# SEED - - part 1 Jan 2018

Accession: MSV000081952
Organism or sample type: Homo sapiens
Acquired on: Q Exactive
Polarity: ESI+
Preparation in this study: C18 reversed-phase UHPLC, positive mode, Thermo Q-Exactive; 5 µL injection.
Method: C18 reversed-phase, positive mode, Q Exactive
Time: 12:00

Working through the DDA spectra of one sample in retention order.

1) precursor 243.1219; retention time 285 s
strong (>30%): 59.050 [C3H7O+] 185.080 [C9H13O4+] 243.123 [C12H19O5+ precursor]
medium (5-30%): 103.075 [C5H11O2+] 109.029 [C6H5O2+] 131.975 141.055 [C7H9O3+] 159.970 177.980 226.216
Result: The ion is C12H19O5+. (p = 0.99)

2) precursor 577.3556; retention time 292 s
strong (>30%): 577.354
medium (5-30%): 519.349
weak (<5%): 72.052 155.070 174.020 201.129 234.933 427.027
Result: Unassigned.

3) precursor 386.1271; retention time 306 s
strong (>30%): 229.108 [C12H13N4O+] 386.128 [C18H20N5O3S+ precursor]
medium (5-30%): 156.011 [C6H6NO2S+] 230.115 [C12H14N4O+•] 231.124 [C12H15N4O+]
weak (<5%): 106.065 [C7H8N+] 202.092 215.092 [C11H11N4O+] 238.962 320.149
Result: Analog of Sulfapyrazole (Cc1cc(NS(=O)(=O)c2ccc(N)cc2)n(-c2ccccc2)n1); mass difference +57.0215, +C2H3NO. Ion C18H20N5O3S+, neutral C18H19N5O3S. Treat the relationship as a lead only.
